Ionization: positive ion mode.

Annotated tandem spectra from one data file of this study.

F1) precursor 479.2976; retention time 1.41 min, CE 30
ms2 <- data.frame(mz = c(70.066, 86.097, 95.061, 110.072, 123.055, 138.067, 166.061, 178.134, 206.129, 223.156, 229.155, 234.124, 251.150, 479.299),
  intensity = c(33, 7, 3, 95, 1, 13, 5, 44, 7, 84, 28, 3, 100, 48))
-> Composition C23H39N6O5+; not identified further. Likely class: Polypeptides.
Peaks: m/z 479.299 C23H39N6O5+ (precursor); m/z 251.150 C12H19N4O2+; m/z 229.155 C11H21N2O3+; m/z 223.156 C11H19N4O+; m/z 206.129 C11H16N3O+; m/z 178.134 C10H16N3+; m/z 166.061 C7H8N3O2+; m/z 138.067 C6H8N3O+; m/z 110.072 C5H8N3+; m/z 86.097 C5H12N+; m/z 70.066 C4H8N+

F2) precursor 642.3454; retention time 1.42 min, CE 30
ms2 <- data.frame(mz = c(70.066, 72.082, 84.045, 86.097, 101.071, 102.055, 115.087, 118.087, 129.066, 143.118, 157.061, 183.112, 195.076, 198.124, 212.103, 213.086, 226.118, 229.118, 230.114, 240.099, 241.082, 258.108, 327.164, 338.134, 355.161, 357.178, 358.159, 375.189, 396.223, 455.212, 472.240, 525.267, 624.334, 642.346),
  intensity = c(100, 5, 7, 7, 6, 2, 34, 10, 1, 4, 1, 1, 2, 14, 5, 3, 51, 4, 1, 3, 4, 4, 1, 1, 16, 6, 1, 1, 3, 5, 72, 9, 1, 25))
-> Likely formula C28H47N7O10 ([M+H]+, ion C28H48N7O10+).
Peaks: m/z 642.346 C28H48N7O10+ (precursor); m/z 525.267 C23H37N6O8+ (C5H11NO2 lost); m/z 455.212 C15H31N6O10+ (C13H17N lost); m/z 357.178 C15H25N4O6+; m/z 258.108 C10H16N3O5+; m/z 226.118 C10H16N3O3+; m/z 212.103 C9H14N3O3+; m/z 198.124 C9H16N3O2+; m/z 143.118 C7H15N2O+; m/z 118.087 C5H12NO2+; m/z 115.087 C5H11N2O+; m/z 101.071 C4H9N2O+; m/z 86.097 C5H12N+; m/z 84.045 C4H6NO+; m/z 72.082 C4H10N+; m/z 70.066 C4H8N+

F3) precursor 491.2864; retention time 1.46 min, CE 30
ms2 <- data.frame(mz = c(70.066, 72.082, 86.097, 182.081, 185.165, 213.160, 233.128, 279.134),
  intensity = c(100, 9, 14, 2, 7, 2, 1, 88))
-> Likely formula C25H38N4O6 ([M+H]+, ion C25H39N4O6+).
Possible structures for C25H38N4O6 [M+H]+ (probability): CCC(C)C(N)C(=O)NC(C(=O)N1CCCC1C(=O)NC(Cc1ccc(O)cc1)C(=O)O)C(C)C (in silico) (0.08); CCC(C)C(NC(=O)C(N)C(C)C)C(=O)N1CCCC1C(=O)NC(Cc1ccc(O)cc1)C(=O)O (in silico) (0.03); other (0.89)
Peaks: m/z 279.134 C14H19N2O4+; m/z 185.165 C10H21N2O+; m/z 86.097 C5H12N+; m/z 72.082 C4H10N+; m/z 70.066 C4H8N+

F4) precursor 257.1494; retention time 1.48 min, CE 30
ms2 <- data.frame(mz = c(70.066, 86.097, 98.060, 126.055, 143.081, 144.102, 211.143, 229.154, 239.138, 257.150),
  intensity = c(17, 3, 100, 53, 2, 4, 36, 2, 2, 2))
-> Likely formula C12H20N2O4 ([M+H]+, ion C12H21N2O4+).
Possible structures for C12H20N2O4 [M+H]+ (probability): CCC(C)C(NC(=O)CN1CCCC1=O)C(=O)O (0.16); CCC(C)C(NC(=O)C1CCCN1C=O)C(=O)O (in silico) (0.12); other (0.72)
Peaks: m/z 257.150 C12H21N2O4+ (precursor); m/z 144.102 C7H14NO2+ (C5H7NO2 lost); m/z 126.055 C6H8NO2+ (C6H13NO2 lost); m/z 98.060 C5H8NO+ (C7H13NO3 lost); m/z 70.066 C4H8N+ (C8H13NO4 lost)

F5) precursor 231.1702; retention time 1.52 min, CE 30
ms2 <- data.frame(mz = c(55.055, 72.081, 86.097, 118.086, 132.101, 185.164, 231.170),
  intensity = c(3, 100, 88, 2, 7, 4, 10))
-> Putatively ValylIsoleucine (C11H22N2O3, [M+H]+): CCC(C)C(NC(=O)C(N)C(C)C)C(=O)O No standard was run, so an isomer is possible.
Peaks: m/z 231.170 C11H23N2O3+ (precursor); m/z 185.164 C10H21N2O+ (CH2O2 lost); m/z 132.101 C6H14NO2+ (C5H9NO lost); m/z 86.097 C5H12N+ (C6H11NO3 lost); m/z 72.081 C4H10N+ (C7H13NO3 lost); m/z 55.055 C4H7+ (C7H16N2O3 lost)

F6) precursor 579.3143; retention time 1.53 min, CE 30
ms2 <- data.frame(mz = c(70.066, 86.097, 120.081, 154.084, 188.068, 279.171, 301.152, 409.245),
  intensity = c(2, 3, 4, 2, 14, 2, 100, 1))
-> Composition C30H44N4NaO6+; not identified further.
Peaks: m/z 301.152 C15H22N2NaO3+; m/z 188.068 C9H11NNaO2+

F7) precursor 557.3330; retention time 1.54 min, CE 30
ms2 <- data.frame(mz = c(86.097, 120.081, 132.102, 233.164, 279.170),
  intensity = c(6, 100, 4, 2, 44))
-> Composition C30H45N4O6+; not identified further. Another ion of the same compound would help confirm this.
Peaks: m/z 279.170 C15H23N2O3+; m/z 120.081 C8H10N+; m/z 86.097 C5H12N+

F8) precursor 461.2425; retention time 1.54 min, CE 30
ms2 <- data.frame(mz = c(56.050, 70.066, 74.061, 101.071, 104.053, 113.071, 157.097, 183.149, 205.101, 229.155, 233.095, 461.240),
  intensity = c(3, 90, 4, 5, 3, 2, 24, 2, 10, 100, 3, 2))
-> Composition C20H37N4O6S+; not identified further.
Peaks: m/z 461.240 C20H37N4O6S+ (precursor); m/z 229.155 C11H21N2O3+; m/z 205.101 C8H17N2O2S+; m/z 157.097 C7H13N2O2+; m/z 101.071 C4H9N2O+; m/z 70.066 C4H8N+

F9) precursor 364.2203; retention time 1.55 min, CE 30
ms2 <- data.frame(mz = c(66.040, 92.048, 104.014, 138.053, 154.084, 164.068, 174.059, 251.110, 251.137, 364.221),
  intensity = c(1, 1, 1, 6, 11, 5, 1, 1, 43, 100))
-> Likely formula C17H31N3O4 ([M+Na]+, ion C17H31N3NaO4+).
Possible structures for C17H31N3O4 [M+Na]+ (probability): diprotin A, CCC(C)C(N)C(=O)N1CCCC1C(=O)NC(C(=O)O)C(C)CC (0.13); other (0.87)
Peaks: m/z 364.221 C17H31N3NaO4+ (precursor); m/z 251.137 C11H20N2NaO3+ (C6H11NO lost); m/z 154.084 C6H13NNaO2+; m/z 138.053 C5H9NNaO2+

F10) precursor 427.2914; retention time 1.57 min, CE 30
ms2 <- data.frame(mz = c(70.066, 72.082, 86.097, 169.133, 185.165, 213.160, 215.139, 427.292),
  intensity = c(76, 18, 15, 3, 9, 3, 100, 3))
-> Likely formula C21H38N4O5 ([M+H]+, ion C21H39N4O5+). Likely class: Polypeptides.
Possible structures for C21H38N4O5 [M+H]+ (probability): CC(C)CC(NC(=O)C(N)C(C)C)C(=O)N1CCCC1C(=O)NC(C(=O)O)C(C)C (0.15); CCC(C)C(NC(=O)C(N)C(C)C)C(=O)N1CCCC1C(=O)NC(C(=O)O)C(C)C (in silico) (0.07); other (0.78)
Peaks: m/z 427.292 C21H39N4O5+ (precursor); m/z 215.139 C10H19N2O3+; m/z 185.165 C10H21N2O+; m/z 86.097 C5H12N+; m/z 72.082 C4H10N+; m/z 70.066 C4H8N+

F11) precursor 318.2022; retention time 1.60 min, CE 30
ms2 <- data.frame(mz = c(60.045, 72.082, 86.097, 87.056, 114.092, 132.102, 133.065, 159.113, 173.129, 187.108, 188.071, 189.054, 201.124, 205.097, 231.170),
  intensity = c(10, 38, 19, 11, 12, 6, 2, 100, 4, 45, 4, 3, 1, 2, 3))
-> Likely formula C14H27N3O5 ([M+H]+, ion C14H28N3O5+).
Possible structures for C14H27N3O5 [M+H]+ (probability): Ser-Val-Leu, CC(C)CC(NC(=O)C(NC(=O)C(N)CO)C(C)C)C(=O)O (0.15); Ser-Val-Ile, CCC(C)C(NC(=O)C(NC(=O)C(N)CO)C(C)C)C(=O)O (0.12); other (0.73)
Peaks: m/z 187.108 C8H15N2O3+ (C6H13NO2 lost); m/z 159.113 C7H15N2O2+ (C7H13NO3 lost); m/z 132.102 C6H14NO2+ (C8H14N2O3 lost); m/z 114.092 C6H12NO+; m/z 87.056 C3H7N2O+; m/z 86.097 C5H12N+; m/z 72.082 C4H10N+; m/z 60.045 C2H6NO+

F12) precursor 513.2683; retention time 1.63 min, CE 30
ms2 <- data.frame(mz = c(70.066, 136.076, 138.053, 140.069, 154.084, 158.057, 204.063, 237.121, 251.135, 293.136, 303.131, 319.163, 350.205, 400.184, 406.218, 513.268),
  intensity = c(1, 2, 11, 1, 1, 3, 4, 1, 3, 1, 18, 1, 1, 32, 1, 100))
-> Likely formula C25H38N4O6 ([M+Na]+, ion C25H38N4NaO6+).
Possible structures for C25H38N4O6 [M+Na]+ (probability): tyrosyl-l-valyl-l-prolyl-l-leucine, CC(C)CC(NC(=O)C1CCCN1C(=O)C(NC(=O)C(N)Cc1ccc(O)cc1)C(C)C)C(=O)O (0.20); CCC(C)C(NC(=O)C1CCCN1C(=O)C(NC(=O)C(N)Cc1ccc(O)cc1)C(C)C)C(=O)O (in silico) (0.03); other (0.77)
Peaks: m/z 513.268 C25H38N4NaO6+ (precursor); m/z 400.184 C19H27N3NaO5+ (C6H11NO lost); m/z 251.135 C8H19N4O5+; m/z 204.063 C9H11NNaO3+; m/z 158.057 C8H9NNaO+; m/z 138.053 C5H9NNaO2+; m/z 136.076 C8H10NO+

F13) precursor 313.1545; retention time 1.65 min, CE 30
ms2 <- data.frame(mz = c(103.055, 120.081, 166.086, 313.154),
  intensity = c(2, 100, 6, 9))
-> Phe-Phe, NC(Cc1ccccc1)C(=O)NC(Cc1ccccc1)C(=O)O or a close isomer (C18H20N2O3, [M+H]+).
Possible structures for C18H20N2O3 [M+H]+ (probability): Phe-Phe, NC(Cc1ccccc1)C(=O)NC(Cc1ccccc1)C(=O)O (0.96); other (0.04)
Peaks: m/z 313.154 C18H21N2O3+ (precursor); m/z 166.086 C9H12NO2+ (C9H9NO lost); m/z 120.081 C8H10N+ (C10H11NO3 lost)

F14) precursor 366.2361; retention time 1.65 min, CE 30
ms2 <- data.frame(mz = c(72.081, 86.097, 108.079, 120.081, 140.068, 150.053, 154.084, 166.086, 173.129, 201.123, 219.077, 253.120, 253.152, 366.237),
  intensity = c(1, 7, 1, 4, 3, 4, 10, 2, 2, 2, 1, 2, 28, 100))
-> Likely formula C17H33N3O4 ([M+Na]+, ion C17H33N3NaO4+).
Peaks: m/z 366.237 C17H33N3NaO4+ (precursor); m/z 253.152 C11H22N2NaO3+ (C6H11NO lost); m/z 201.123 C9H17N2O3+ (C8H16NNaO lost); m/z 173.129 C8H17N2O2+ (C9H16NNaO2 lost); m/z 166.086 C9H12NO2+; m/z 154.084 C6H13NNaO2+; m/z 150.053 C6H9NNaO2+; m/z 140.068 C5H11NNaO2+; m/z 120.081 C8H10N+; m/z 86.097 C5H12N+

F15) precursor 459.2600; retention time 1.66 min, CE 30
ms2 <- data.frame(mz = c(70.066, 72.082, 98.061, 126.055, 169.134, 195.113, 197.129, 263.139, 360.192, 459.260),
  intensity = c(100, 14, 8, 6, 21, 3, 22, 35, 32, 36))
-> Likely formula C24H34N4O5 ([M+H]+, ion C24H35N4O5+).
Possible structures for C24H34N4O5 [M+H]+ (probability): CC(C)C(N)C(=O)N1CCCC1C(=O)N1CCCC1C(=O)NC(Cc1ccccc1)C(=O)O (in silico) (0.22); other (0.78)
Peaks: m/z 459.260 C24H35N4O5+ (precursor); m/z 360.192 C19H26N3O4+ (C5H9NO lost); m/z 263.139 C14H19N2O3+ (C10H16N2O2 lost); m/z 197.129 C10H17N2O2+; m/z 169.134 C9H17N2O+; m/z 126.055 C6H8NO2+; m/z 98.061 C5H8NO+; m/z 72.082 C4H10N+; m/z 70.066 C4H8N+

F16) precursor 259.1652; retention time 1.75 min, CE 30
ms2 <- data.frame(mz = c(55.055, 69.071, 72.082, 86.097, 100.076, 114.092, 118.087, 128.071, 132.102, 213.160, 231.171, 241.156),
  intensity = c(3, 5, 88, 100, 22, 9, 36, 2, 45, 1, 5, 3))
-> Likely formula C12H22N2O4 ([M+H]+, ion C12H23N2O4+).
Possible structures for C12H22N2O4 [M+H]+ (probability): CCC(C)C(NC(=O)C(NC=O)C(C)C)C(=O)O (in silico) (0.07); CCC(C)C(NC=O)C(=O)NC(C(=O)O)C(C)C (in silico) (0.03); other (0.90)
Peaks: m/z 231.171 C11H23N2O3+ (CO lost); m/z 132.102 C6H14NO2+ (C6H9NO2 lost); m/z 118.087 C5H12NO2+ (C7H11NO2 lost); m/z 114.092 C6H12NO+ (C6H11NO3 lost); m/z 100.076 C5H10NO+ (C7H13NO3 lost); m/z 86.097 C5H12N+ (C7H11NO4 lost); m/z 72.082 C4H10N+ (C8H13NO4 lost); m/z 69.071 C5H9+ (C7H14N2O4 lost)

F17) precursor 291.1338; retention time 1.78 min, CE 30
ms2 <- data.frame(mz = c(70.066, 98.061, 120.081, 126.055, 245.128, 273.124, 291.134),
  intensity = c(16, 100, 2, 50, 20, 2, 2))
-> Likely formula C15H18N2O4 ([M+H]+, ion C15H19N2O4+).
Possible structures for C15H18N2O4 [M+H]+ (probability): O=CN1CCCC1C(=O)NC(Cc1ccccc1)C(=O)O (in silico) (0.19); O=C(CN1CCCC1=O)NC(Cc1ccccc1)C(=O)O (0.14); other (0.67)
Peaks: m/z 291.134 C15H19N2O4+ (precursor); m/z 245.128 C14H17N2O2+ (CH2O2 lost); m/z 126.055 C6H8NO2+ (C9H11NO2 lost); m/z 98.061 C5H8NO+ (C10H11NO3 lost); m/z 70.066 C4H8N+

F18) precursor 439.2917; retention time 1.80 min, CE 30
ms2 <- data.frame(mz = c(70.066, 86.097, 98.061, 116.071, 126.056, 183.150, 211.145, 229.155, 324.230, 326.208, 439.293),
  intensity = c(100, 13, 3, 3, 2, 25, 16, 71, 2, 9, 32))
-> Likely formula C22H38N4O5 ([M+H]+, ion C22H39N4O5+).
Possible structures for C22H38N4O5 [M+H]+ (probability): CC(C)CC(N)C(=O)N1CCCC1C(=O)N1CCCC1C(=O)NC(CC(C)C)C(=O)O (0.04); CCC(C)C(NC(=O)C1CCCN1C(=O)C1CCCN1C(=O)C(N)CC(C)C)C(=O)O (in silico) (0.04); CCC(C)C(N)C(=O)N1CCCC1C(=O)N1CCCC1C(=O)NC(C(=O)O)C(C)CC (in silico) (0.03); CCC(C)C(N)C(=O)N1CCCC1C(=O)N1CCCC1C(=O)NC(CC(C)C)C(=O)O (in silico) (0.03); other (0.86)
Peaks: m/z 439.293 C22H39N4O5+ (precursor); m/z 326.208 C16H28N3O4+ (C6H11NO lost); m/z 229.155 C11H21N2O3+; m/z 211.145 C11H19N2O2+; m/z 183.150 C10H19N2O+; m/z 86.097 C5H12N+; m/z 70.066 C4H8N+
